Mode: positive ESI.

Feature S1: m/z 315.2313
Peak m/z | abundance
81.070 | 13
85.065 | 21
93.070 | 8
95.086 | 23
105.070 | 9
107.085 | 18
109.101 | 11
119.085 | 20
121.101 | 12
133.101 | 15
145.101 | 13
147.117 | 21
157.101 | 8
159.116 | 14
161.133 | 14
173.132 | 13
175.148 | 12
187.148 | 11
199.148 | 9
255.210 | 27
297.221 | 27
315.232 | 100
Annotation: Ion formula C21H31O2+; adduct and structure open. Class: Steroids and steroid derivatives. RT 5.0 min.
Annotated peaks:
- 315.232: C21H31O2+ precursor
- 297.221: C21H29O+
- 255.210: C19H27+
- 199.148: C15H19+
- 187.148: C14H19+
- 175.148: C13H19+
- 173.132: C13H17+
- 161.133: C12H17+
- 159.116: C12H15+
- 157.101: C12H13+
- 147.117: C11H15+
- 145.101: C11H13+
- 133.101: C10H13+
- 121.101: C9H13+
- 119.085: C9H11+
- 109.101: C8H13+
- 107.085: C8H11+
- 105.070: C8H9+
- 95.086: C7H11+
- 93.070: C7H9+
- 85.065: C5H9O+
- 81.070: C6H9+

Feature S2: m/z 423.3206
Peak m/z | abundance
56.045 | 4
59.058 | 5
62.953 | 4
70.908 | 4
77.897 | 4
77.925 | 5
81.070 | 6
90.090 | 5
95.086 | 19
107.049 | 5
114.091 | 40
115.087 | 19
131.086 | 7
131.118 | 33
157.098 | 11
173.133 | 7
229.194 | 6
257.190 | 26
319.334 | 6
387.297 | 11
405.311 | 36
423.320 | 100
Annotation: Ion C24H43N2O4+, likely [M+H]+ of C24H42N2O4; structure open. RT 4.8 min.
Annotated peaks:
- 423.320: C24H43N2O4+ precursor
- 405.311: C24H41N2O3+
- 229.194: C17H25+
- 173.133: C13H17+
- 157.098: C7H13N2O2+
- 131.118: C6H15N2O+
- 131.086: C10H11+
- 115.087: C5H11N2O+
- 114.091: C6H12NO+
- 107.049: C7H7O+
- 95.086: C7H11+
- 81.070: C6H9+

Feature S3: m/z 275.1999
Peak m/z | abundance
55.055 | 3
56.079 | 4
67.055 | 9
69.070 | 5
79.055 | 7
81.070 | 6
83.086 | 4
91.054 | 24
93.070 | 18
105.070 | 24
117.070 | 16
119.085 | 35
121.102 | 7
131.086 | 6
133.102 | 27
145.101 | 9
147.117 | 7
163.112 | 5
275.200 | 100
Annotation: Ion formula C18H27O2+; adduct and structure open. Class: Fatty Acyls. RT 4.7 min.
Annotated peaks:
- 275.200: C18H27O2+ precursor
- 163.112: C11H15O+
- 147.117: C11H15+
- 145.101: C11H13+
- 133.102: C10H13+
- 131.086: C10H11+
- 121.102: C9H13+
- 119.085: C9H11+
- 117.070: C9H9+
- 105.070: C8H9+
- 93.070: C7H9+
- 91.054: C7H7+
- 83.086: C6H11+
- 81.070: C6H9+
- 79.055: C6H7+
- 69.070: C5H9+
- 67.055: C5H7+
- 55.055: C4H7+

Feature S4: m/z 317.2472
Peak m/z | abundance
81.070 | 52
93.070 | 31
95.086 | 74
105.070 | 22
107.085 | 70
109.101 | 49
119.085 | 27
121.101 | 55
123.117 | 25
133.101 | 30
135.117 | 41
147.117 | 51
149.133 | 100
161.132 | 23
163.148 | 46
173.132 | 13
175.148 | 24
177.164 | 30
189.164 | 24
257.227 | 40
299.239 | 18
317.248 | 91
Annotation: Ion formula C21H33O2+; adduct and structure open. RT 4.8 min.
Annotated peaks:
- 317.248: C21H33O2+ precursor
- 257.227: C19H29+
- 189.164: C14H21+
- 177.164: C13H21+
- 175.148: C13H19+
- 173.132: C13H17+
- 163.148: C12H19+
- 161.132: C12H17+
- 149.133: C11H17+
- 147.117: C11H15+
- 135.117: C10H15+
- 133.101: C10H13+
- 123.117: C9H15+
- 121.101: C9H13+
- 119.085: C9H11+
- 109.101: C8H13+
- 107.085: C8H11+
- 105.070: C8H9+
- 95.086: C7H11+
- 93.070: C7H9+
- 81.070: C6H9+

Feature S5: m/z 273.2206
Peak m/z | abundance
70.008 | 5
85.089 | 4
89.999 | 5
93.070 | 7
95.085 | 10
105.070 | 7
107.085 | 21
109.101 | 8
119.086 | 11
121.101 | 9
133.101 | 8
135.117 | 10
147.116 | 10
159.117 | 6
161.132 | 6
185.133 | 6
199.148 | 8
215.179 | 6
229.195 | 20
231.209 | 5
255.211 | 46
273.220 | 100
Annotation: Ion formula C19H29O+; adduct and structure open. Class: Steroids and steroid derivatives. RT 4.9 min.
Annotated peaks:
- 273.220: C19H29O+ precursor
- 255.211: C19H27+
- 229.195: C17H25+
- 215.179: C16H23+
- 199.148: C15H19+
- 185.133: C14H17+
- 161.132: C12H17+
- 159.117: C12H15+
- 147.116: C11H15+
- 135.117: C10H15+
- 133.101: C10H13+
- 121.101: C9H13+
- 119.086: C9H11+
- 109.101: C8H13+
- 107.085: C8H11+
- 105.070: C8H9+
- 95.085: C7H11+
- 93.070: C7H9+

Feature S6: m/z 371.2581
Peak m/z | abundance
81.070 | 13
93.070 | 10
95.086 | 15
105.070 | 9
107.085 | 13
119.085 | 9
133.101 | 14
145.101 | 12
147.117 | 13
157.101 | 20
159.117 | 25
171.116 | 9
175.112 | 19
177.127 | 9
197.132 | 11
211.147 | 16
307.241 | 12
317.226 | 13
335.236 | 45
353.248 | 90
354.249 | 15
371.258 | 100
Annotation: Ion formula C24H35O3+; adduct and structure open. Class: Steroids and steroid derivatives. RT 4.8 min.
Annotated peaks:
- 371.258: C24H35O3+ precursor
- 353.248: C24H33O2+
- 335.236: C24H31O+
- 317.226: C24H29+
- 307.241: C23H31+
- 211.147: C16H19+
- 197.132: C15H17+
- 177.127: C12H17O+
- 175.112: C12H15O+
- 171.116: C13H15+
- 159.117: C12H15+
- 157.101: C12H13+
- 147.117: C11H15+
- 145.101: C11H13+
- 133.101: C10H13+
- 119.085: C9H11+
- 107.085: C8H11+
- 105.070: C8H9+
- 95.086: C7H11+
- 93.070: C7H9+
- 81.070: C6H9+

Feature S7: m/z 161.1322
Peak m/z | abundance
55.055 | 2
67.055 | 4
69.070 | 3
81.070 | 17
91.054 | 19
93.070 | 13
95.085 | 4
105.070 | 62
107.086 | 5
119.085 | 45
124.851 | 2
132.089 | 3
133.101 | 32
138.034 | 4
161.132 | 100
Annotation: Ion formula C12H17+; adduct and structure open. RT 4.6 min.
Annotated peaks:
- 161.132: C12H17+ precursor
- 133.101: C10H13+
- 119.085: C9H11+
- 107.086: C8H11+
- 105.070: C8H9+
- 95.085: C7H11+
- 93.070: C7H9+
- 91.054: C7H7+
- 81.070: C6H9+
- 69.070: C5H9+
- 67.055: C5H7+

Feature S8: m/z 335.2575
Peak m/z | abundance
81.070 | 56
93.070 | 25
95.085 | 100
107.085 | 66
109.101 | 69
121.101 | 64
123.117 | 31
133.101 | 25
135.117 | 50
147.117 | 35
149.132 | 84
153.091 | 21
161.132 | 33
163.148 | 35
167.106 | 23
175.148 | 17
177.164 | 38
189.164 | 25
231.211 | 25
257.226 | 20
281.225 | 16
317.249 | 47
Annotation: Ion formula C21H35O3+; adduct and structure open. RT 4.9 min.
Annotated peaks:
- 281.225: C21H29+
- 257.226: C19H29+
- 231.211: C17H27+
- 189.164: C14H21+
- 177.164: C13H21+
- 175.148: C13H19+
- 167.106: C10H15O2+
- 163.148: C12H19+
- 161.132: C12H17+
- 153.091: C9H13O2+
- 149.132: C11H17+
- 147.117: C11H15+
- 135.117: C10H15+
- 133.101: C10H13+
- 123.117: C9H15+
- 121.101: C9H13+
- 109.101: C8H13+
- 107.085: C8H11+
- 95.085: C7H11+
- 93.070: C7H9+
- 81.070: C6H9+

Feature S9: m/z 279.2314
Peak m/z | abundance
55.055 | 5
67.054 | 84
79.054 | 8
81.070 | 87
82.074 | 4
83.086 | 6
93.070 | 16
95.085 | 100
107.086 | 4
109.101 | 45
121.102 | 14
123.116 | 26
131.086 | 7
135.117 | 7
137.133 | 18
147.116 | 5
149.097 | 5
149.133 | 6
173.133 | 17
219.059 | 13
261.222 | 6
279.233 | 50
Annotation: Ion formula C18H31O2+; adduct and structure open. Class: Fatty Acyls. RT 4.8 min.
Annotated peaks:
- 279.233: C18H31O2+ precursor
- 149.133: C11H17+
- 149.097: C10H13O+
- 147.116: C11H15+
- 137.133: C10H17+
- 135.117: C10H15+
- 131.086: C10H11+
- 123.116: C9H15+
- 121.102: C9H13+
- 109.101: C8H13+
- 107.086: C8H11+
- 95.085: C7H11+
- 93.070: C7H9+
- 83.086: C6H11+
- 81.070: C6H9+
- 79.054: C6H7+
- 67.054: C5H7+
- 55.055: C4H7+

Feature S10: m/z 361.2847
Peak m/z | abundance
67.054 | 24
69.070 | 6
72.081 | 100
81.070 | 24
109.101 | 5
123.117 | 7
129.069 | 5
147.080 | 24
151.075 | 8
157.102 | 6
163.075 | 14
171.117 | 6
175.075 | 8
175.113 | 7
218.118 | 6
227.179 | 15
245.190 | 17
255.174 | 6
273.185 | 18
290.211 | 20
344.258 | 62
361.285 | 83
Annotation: Ion formula C22H37N2O2+; adduct and structure open. RT 4.6 min.
Annotated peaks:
- 361.285: C22H37N2O2+ precursor
- 344.258: C22H34NO2+
- 290.211: C18H28NO2+
- 273.185: C18H25O2+
- 245.190: C17H25O+
- 227.179: C17H23+
- 218.118: C13H16NO2+
- 175.075: C11H11O2+
- 171.117: C13H15+
- 163.075: C10H11O2+
- 157.102: C12H13+
- 151.075: C9H11O2+
- 147.080: C10H11O+
- 129.069: C10H9+
- 123.117: C9H15+
- 109.101: C8H13+
- 81.070: C6H9+
- 72.081: C4H10N+
- 69.070: C5H9+
- 67.054: C5H7+

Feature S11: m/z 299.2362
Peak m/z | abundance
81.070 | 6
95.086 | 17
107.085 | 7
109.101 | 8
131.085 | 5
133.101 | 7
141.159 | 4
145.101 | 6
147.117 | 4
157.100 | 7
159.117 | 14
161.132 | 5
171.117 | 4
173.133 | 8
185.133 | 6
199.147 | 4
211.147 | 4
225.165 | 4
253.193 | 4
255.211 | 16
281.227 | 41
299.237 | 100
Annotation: Ion formula C21H31O+; adduct and structure open. RT 4.9 min.
Annotated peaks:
- 299.237: C21H31O+ precursor
- 281.227: C21H29+
- 255.211: C19H27+
- 211.147: C16H19+
- 199.147: C15H19+
- 185.133: C14H17+
- 173.133: C13H17+
- 171.117: C13H15+
- 161.132: C12H17+
- 159.117: C12H15+
- 157.100: C12H13+
- 147.117: C11H15+
- 145.101: C11H13+
- 133.101: C10H13+
- 131.085: C10H11+
- 109.101: C8H13+
- 107.085: C8H11+
- 95.086: C7H11+
- 81.070: C6H9+

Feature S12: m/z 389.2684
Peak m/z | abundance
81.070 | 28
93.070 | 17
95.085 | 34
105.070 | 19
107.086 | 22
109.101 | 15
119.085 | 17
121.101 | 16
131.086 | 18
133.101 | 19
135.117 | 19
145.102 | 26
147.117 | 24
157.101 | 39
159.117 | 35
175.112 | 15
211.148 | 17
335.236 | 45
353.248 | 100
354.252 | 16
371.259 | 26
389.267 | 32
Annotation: Ion formula C24H37O4+; adduct and structure open. Class: Steroids and steroid derivatives. RT 4.8 min.
Annotated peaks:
- 389.267: C24H37O4+ precursor
- 371.259: C24H35O3+
- 353.248: C24H33O2+
- 335.236: C24H31O+
- 211.148: C16H19+
- 175.112: C12H15O+
- 159.117: C12H15+
- 157.101: C12H13+
- 147.117: C11H15+
- 145.102: C11H13+
- 135.117: C10H15+
- 133.101: C10H13+
- 131.086: C10H11+
- 121.101: C9H13+
- 119.085: C9H11+
- 109.101: C8H13+
- 107.086: C8H11+
- 105.070: C8H9+
- 95.085: C7H11+
- 93.070: C7H9+
- 81.070: C6H9+
Possible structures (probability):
- 0.30 CC(CCC(=O)O)C1CCC2C3C(=O)C(O)C4CC(O)CCC4(C)C3CCC12C as [M+H-H2O]+
- 0.07 9(11),(5beta)-Cholenic acid-3alpha-ol-12-one, CC(CCC(=O)O)C1CCC2C3CCC4CC(O)CCC4(C)C3=CC(=O)C12C as [M+H]+
- 0.05 3beta-Hydroxy-11-oxo-5beta-chol-8-en-24-oic Acid, CC(CCC(=O)O)C1CCC2C3=C(C(=O)CC21C)C1(C)CCC(O)CC1CC3 as [M+H]+
- 0.04 3,6-Diketocholanic acid, CC(CCC(=O)O)C1CCC2C3CC(=O)C4CC(=O)CCC4(C)C3CCC12C as [M+H]+
- 0.54 none of these

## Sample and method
Source: Rattus
MS platform: Q Exactive
Preparation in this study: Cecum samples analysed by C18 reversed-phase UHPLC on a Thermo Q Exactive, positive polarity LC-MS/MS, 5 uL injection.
Material: cecum
Method: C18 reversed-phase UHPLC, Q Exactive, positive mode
Data set: SEED - Rat Cecum
MassIVE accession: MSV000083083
